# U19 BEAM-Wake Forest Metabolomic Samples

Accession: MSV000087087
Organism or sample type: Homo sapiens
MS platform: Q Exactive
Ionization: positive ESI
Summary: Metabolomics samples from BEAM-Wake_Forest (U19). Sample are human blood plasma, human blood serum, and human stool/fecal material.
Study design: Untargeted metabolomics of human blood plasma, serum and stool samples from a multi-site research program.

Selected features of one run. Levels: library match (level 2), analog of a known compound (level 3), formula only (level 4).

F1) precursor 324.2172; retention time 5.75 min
+++, > 25 %: 149.024 [C8H5O3+]
++, 5–25 %: 57.070 [C4H9+],59.050 [C3H7O+],69.070 [C5H9+],69.934,71.086 [C5H11+],83.086 [C6H11+],90.094,91.890,95.086 [C7H11+],97.101 [C7H13+],108.063,109.101 [C8H13+],111.117 [C8H15+],121.101 [C9H13+],137.066,148.087,150.026,153.147,176.221,205.086,209.079,212.128 [C11H18NO3+],279.037,294.694
Interpretation: Composition C18H30NO4+; not identified further. Class: Benzene and substituted derivatives.

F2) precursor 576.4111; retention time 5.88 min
+++, > 25 %: 69.070 [C5H9+],89.060 [C4H9O2+],189.113 [C9H17O4+],257.175 [C14H25O4+],285.207 [C16H29O4+],343.249 [C19H35O5+]
++, 5–25 %: 59.050 [C3H7O+],87.044 [C4H7O2+],90.977,91.888,97.101 [C7H13+],107.086 [C8H11+],125.096 [C8H13O+],133.086 [C6H13O3+],135.117 [C10H15+],153.128 [C10H17O+],158.964,171.102 [C9H15O3+],199.133 [C11H19O3+],217.144 [C11H21O4+],221.153 [C14H21O2+],226.952,239.165 [C14H23O3+],258.179,267.196 [C16H27O3+],286.210,455.301,541.375 [C30H53O8+]
Interpretation: Ion C30H58NO9+, likely [M+NH4]+ of C30H54O9; structure open.

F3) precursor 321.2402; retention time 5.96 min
+++, > 25 %: 321.240 [C18H34NaO3+ (precursor)]
++, 5–25 %: 57.070 [C4H9+],69.070 [C5H9+],73.041,77.906,78.050,81.070 [C6H9+],83.049 [C5H7O+],89.060,90.114,91.889,95.086 [C7H11+],286.772
+, ≤ 5 %: 72.941
Interpretation: Composition C18H34NaO3+; not identified further. Another ion of the same compound would help confirm this.

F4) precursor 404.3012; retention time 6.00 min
+++, > 25 %: 199.170 [C12H23O2+],227.201 [C14H27O2+],229.144 [C12H21O4+]
++, 5–25 %: 57.070 [C4H9+],69.070 [C5H9+],71.086 [C5H11+],81.070 [C6H9+],90.977,97.101 [C7H13+],123.117 [C9H15+],125.060 [C7H9O2+],125.097 [C8H13O+],141.128 [C9H17O+],143.071 [C7H11O3+],200.174,228.204,230.147,369.265 [C21H37O5+]
+, ≤ 5 %: 64.978,85.067,118.996,189.113 [C9H17O4+],202.210,226.986,324.219,346.002
Interpretation: Ion C21H42NO6+, likely [M+NH4]+ of C21H38O6; structure open. Class: Fatty Acyls.
Chance of each structure for C21H38O6 [M+NH4]+: CCCCCCCCC(=O)OCC(C)OC(=O)CCCCCCCC(=O)O (in silico): 0.07; CCCCCCCCC(=O)OCCCOC(=O)CCCCCCCC(=O)O (in silico): 0.05; CCCCCCCCC(=O)OC(C)COC(=O)CCCCCCCC(=O)O (in silico): 0.03; something else: 0.85

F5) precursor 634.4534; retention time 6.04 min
+++, > 25 %: 69.070 [C5H9+],97.101 [C7H13+],125.096 [C8H13O+],171.102 [C9H15O3+],189.113 [C9H17O4+],257.175 [C14H25O4+],343.248 [C19H35O5+]
++, 5–25 %: 55.055 [C4H7+],59.050 [C3H7O+],67.055 [C5H7+],83.086 [C6H11+],89.060 [C4H9O2+],90.977,107.086 [C8H11+],126.100,143.107 [C8H15O2+],153.091 [C9H13O2+],190.116,221.154 [C14H21O2+],226.952,239.164 [C14H23O3+],258.178,344.252,427.270,513.344,514.347,599.416 [C33H59O9+]
+, ≤ 5 %: 93.070 [C7H9+]
Interpretation: Ion C33H64NO10+, likely [M+NH4]+ of C33H60O10; structure open.

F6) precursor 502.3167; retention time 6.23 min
+++, > 25 %: 133.102 [C10H13+],149.096 [C10H13O+]
++, 5–25 %: 85.065 [C5H9O+],91.054 [C7H7+],111.081,127.076,134.105,153.091 [C9H13O2+],171.102 [C9H15O3+],189.113 [C9H17O4+]
+, ≤ 5 %: 57.070,67.055,69.034,69.070,79.054 [C6H7+],81.070,83.086,85.029,93.070,95.086,105.070 [C8H9+],109.065 [C7H9O+],123.081,125.097,129.091,147.081 [C10H11O+],150.100,172.105
Interpretation: C29H40O6, [M+NH4]+: CCCc1ccc(C2OC(C(O)CO)C3OC(c4ccc(CCC)cc4)OC(CCC)C3O2)cc1 or an isomer (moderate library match). Compound class: Benzene and substituted derivatives.

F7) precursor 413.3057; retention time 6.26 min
+++, > 25 %: 277.217 [C18H29O2+],413.305 [C27H41O3+ (precursor)]
++, 5–25 %: 64.978,81.070 [C6H9+],83.086 [C6H11+],90.977,93.070 [C7H9+],95.086 [C7H11+],97.065 [C6H9O+],97.101 [C7H13+],107.086 [C8H11+],109.101 [C8H13+],119.086 [C9H11+],121.101 [C9H13+],123.042,135.117 [C10H15+],149.133 [C11H17+],159.116 [C12H15+],161.096 [C11H13O+],161.133 [C12H17+],163.112 [C11H15O+],173.096 [C12H13O+],175.112 [C12H15O+],177.128 [C12H17O+],278.220,347.196,367.300 [C26H39O+],395.294 [C27H39O2+]
Interpretation: Ion C27H41O3+, likely [M+H]+ of C27H40O3; structure open. Class: Steroids and steroid derivatives.
Chance of each structure for C27H40O3 [M+H]+: CC(CCCC(C)C1CCC2C3C=CC4=CC(=O)CCC4(C)C3CCC12C)C(=O)O (in silico): 0.15; COC(=O)CCCCC(C)C1CCC2C3C=CC4=CC(=O)CCC4(C)C3CCC12C: 0.04; something else: 0.81

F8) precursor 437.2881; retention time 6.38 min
+++, > 25 %: 437.288 [C23H42NaO6+ (precursor)]
++, 5–25 %: 89.060,133.086,239.149 [C10H23O6+]
+, ≤ 5 %: 65.966,68.934,69.890,71.086 [C5H11+],83.028,90.977,109.102 [C8H13+],117.934,134.101,141.048,205.983,361.999
Interpretation: Ion C23H42NaO6+, likely [M+Na]+ of C23H42O6; structure open. Class: Fatty Acyls. Another ion of the same compound would help confirm this.

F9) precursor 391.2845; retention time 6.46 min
+++, > 25 %: 149.024 [C8H5O3+]
++, 5–25 %: 55.055 [C4H7+],57.070 [C4H9+],67.055 [C5H7+],69.070 [C5H9+],71.086 [C5H11+],81.070 [C6H9+],83.086 [C6H11+],95.086 [C7H11+],97.101 [C7H13+],107.086 [C8H11+],109.102 [C8H13+],111.117 [C8H15+],121.102 [C9H13+],123.117 [C9H15+],135.117 [C10H15+],150.027,167.034 [C8H7O4+],301.288,309.152,319.300 [C22H39O+],336.326
+, ≤ 5 %: 93.070,97.065 [C6H9O+],147.117,175.149 [C13H19+],320.304,327.161
Interpretation: Ion C24H39O4+, likely [M+H]+ of C24H38O4; structure open.
Chance of each structure for C24H38O4 [M+H]+: Dioctyl Phthalate, CCCCCCCCOC(=O)c1ccccc1C(=O)OCCCCCCCC: 0.10; Diisooctyl phthalate, CC(C)CCCCCOC(=O)c1ccccc1C(=O)OCCCCCC(C)C: 0.05; Bis(2-ethylhexyl) terephthalate, CCCCC(CC)COC(=O)c1ccc(C(=O)OCC(CC)CCCC)cc1: 0.04; CCCCCCC(C)OC(=O)c1ccccc1C(=O)OC(C)CCCCCC: 0.04; something else: 0.77

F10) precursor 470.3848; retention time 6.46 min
+++, > 25 %: 71.086 [C5H11+],99.081 [C6H11O+],191.066,291.269 [C20H35O+],389.342 [C26H45O2+],390.345,417.337 [C27H45O3+]
++, 5–25 %: 55.055 [C4H7+],57.070 [C4H9+],67.055 [C5H7+],69.070 [C5H9+],81.070 [C6H9+],83.086 [C6H11+],91.054 [C7H7+],91.888,93.070 [C7H9+],95.086 [C7H11+],97.101 [C7H13+],109.101 [C8H13+],133.102 [C10H13+],175.149 [C13H19+],273.258,292.271,371.331 [C26H43O+],391.357,399.327 [C27H43O2+],407.352 [C26H47O3+],418.341
Interpretation: Ion C27H52NO5+, likely [M+NH4]+ of C27H48O5; structure open.

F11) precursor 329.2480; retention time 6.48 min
+++, > 25 %: 57.070 [C4H9+],67.055 [C5H7+],69.070 [C5H9+],71.086 [C5H11+],81.070 [C6H9+],83.086 [C6H11+],85.101 [C6H13+],93.070 [C7H9+],95.086 [C7H11+],98.984,109.101 [C8H13+],119.086 [C9H11+],121.102 [C9H13+],123.117 [C9H15+],313.274,329.248 [C22H33O2+ (precursor)]
++, 5–25 %: 91.054 [C7H7+],97.101 [C7H13+],105.070 [C8H9+],107.086 [C8H11+],131.086 [C10H11+],133.102 [C10H13+],135.117 [C10H15+],145.102 [C11H13+],147.117 [C11H15+],161.133 [C12H17+],239.237,311.237 [C22H31O+]
Interpretation: Composition C22H33O2+; not identified further. Class: Fatty Acyls.

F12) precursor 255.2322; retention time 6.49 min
+++, > 25 %: 57.070 [C4H9+],69.070 [C5H9+],71.086 [C5H11+],81.070 [C6H9+],83.086 [C6H11+],85.101 [C6H13+],95.086 [C7H11+],97.065 [C6H9O+],97.101 [C7H13+],109.102 [C8H13+],121.102 [C9H13+],135.117 [C10H15+],149.133,164.985,167.086,188.001,190.001,219.211 [C16H27+]
++, 5–25 %: 55.055 [C4H7+],67.055 [C5H7+],93.070 [C7H9+],107.086 [C8H11+],111.081 [C7H11O+],123.117 [C9H15+],139.112 [C9H15O+],163.148,191.997,237.222 [C16H29O+]
Interpretation: Composition C16H31O2+; not identified further.

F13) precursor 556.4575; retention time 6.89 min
+++, > 25 %: 55.055 [C4H7+],57.070 [C4H9+],67.055 [C5H7+],69.070 [C5H9+],71.086 [C5H11+],81.070 [C6H9+],83.049 [C5H7O+],83.086 [C6H11+],93.070 [C7H9+],95.086 [C7H11+],97.101 [C7H13+],101.060 [C5H9O2+],109.101 [C8H13+],111.044 [C6H7O2+],111.117 [C8H15+],119.086 [C9H11+],121.102 [C9H13+],123.117 [C9H15+],129.055 [C6H9O3+],135.117 [C10H15+],161.133 [C12H17+],163.148 [C12H19+],223.169 [C14H23O2+],343.264,391.358 [C26H47O2+],503.409 [C32H55O4+],521.421 [C32H57O5+]
++, 5–25 %: 147.066 [C6H11O4+]
Interpretation: Ion C32H62NO6+, likely [M+NH4]+ of C32H58O6; structure open.

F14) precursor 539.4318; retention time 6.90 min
+++, > 25 %: 55.055 [C4H7+],57.070 [C4H9+],67.055 [C5H7+],69.070 [C5H9+],81.070 [C6H9+],83.049 [C5H7O+],83.086 [C6H11+],93.070 [C7H9+],95.086 [C7H11+],97.101 [C7H13+],101.060 [C5H9O2+],107.086 [C8H11+],109.101 [C8H13+],111.044 [C6H7O2+],111.117 [C8H15+],119.086 [C9H11+],121.101 [C9H13+],123.117 [C9H15+],129.055 [C6H9O3+],133.102 [C10H13+],147.117 [C11H15+],161.133 [C12H17+],175.148 [C13H19+],223.170 [C14H23O2+],391.357 [C26H47O2+]
++, 5–25 %: 71.086 [C5H11+],177.164 [C13H21+],343.264
Interpretation: Best ion formula, uncertain: C32H59O6+. Another ion of the same compound would help confirm this.

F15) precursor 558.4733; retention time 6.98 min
+++, > 25 %: 69.070 [C5H9+],81.070 [C6H9+],83.086 [C6H11+],95.086 [C7H11+],97.101 [C7H13+],109.101 [C8H13+],111.117 [C8H15+],123.117 [C9H15+],133.102 [C10H13+],189.164 [C14H21+],207.175 [C14H23O+],263.237 [C18H31O+],281.248 [C18H33O2+],299.258 [C18H35O3+]
++, 5–25 %: 55.055 [C4H7+],57.070 [C4H9+],67.055 [C5H7+],71.086 [C5H11+],93.070 [C7H9+],107.086 [C8H11+],119.086 [C9H11+],121.101 [C9H13+],137.097 [C9H13O+],141.128 [C9H17O+],147.117 [C11H15+],165.164 [C12H21+],245.226 [C18H29+],300.262
Interpretation: Ion C32H64NO6+, likely [M+NH4]+ of C32H60O6; structure open. Class: Fatty Acyls.

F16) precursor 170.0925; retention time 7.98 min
+++, > 25 %: 56.050 [C3H6N+],59.061 [C2H7N2+],83.061 [C4H7N2+],89.071 [C3H9N2O+],97.076 [C5H9N2+],98.071 [C4H8N3+],111.092 [C6H11N2+],124.087 [C6H10N3+]
++, 5–25 %: 58.066 [C3H8N+],72.045 [C3H6NO+],72.081 [C4H10N+],84.045 [C4H6NO+],85.076 [C4H9N2+],90.021,99.092 [C5H11N2+],100.087 [C4H10N3+],100.112,109.065,111.044 [C6H7O2+],111.081,112.087 [C5H10N3+],113.108,125.071 [C6H9N2O+],126.103 [C6H12N3+],131.048,152.119,154.134,170.093 [C7H12N3O2+ (precursor)]
Interpretation: Ion C7H12N3O2+, likely [M+H]+ of C7H11N3O2; structure open.
Chance of each structure: 1-Methyl-L-histidine, Cn1cnc(CC(N)C(=O)O)c1 as [M+H]+: 0.06; 3-methylhistidine, C[n+]1c[nH]cc1CC(N)C(=O)O as [M+H]+: 0.06; 2-(1H-imidazol-5-ylmethylamino)propanoic acid, CC(NCc1cnc[nH]1)C(=O)O as [M+H]+: 0.04; something else: 0.84

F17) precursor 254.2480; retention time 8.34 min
+++, > 25 %: 60.045 [C2H6NO+],69.070 [C5H9+],83.086 [C6H11+],167.086,212.238 [C14H30N+],254.248 [C16H32NO+ (precursor)]
++, 5–25 %: 55.055 [C4H7+],57.070 [C4H9+],71.086 [C5H11+],90.977,97.101 [C7H13+],111.117 [C8H15+],125.133 [C9H17+],213.241
+, ≤ 5 %: 64.016,72.081 [C4H10N+],85.012,85.968,109.102 [C8H13+],113.964,155.975,176.934,195.212 [C14H27+]
Interpretation: Composition C16H32NO+; not identified further.
Chance of each structure: N-(3-hydroxytetradecan-2-yl)acetamide, CCCCCCCCCCCC(O)C(C)NC(C)=O as [M+H-H2O]+: 0.20; N-[(Z)-tetradec-9-enyl]acetamide, CCCCC=CCCCCCCCCNC(C)=O as [M+H]+: 0.06; something else: 0.74
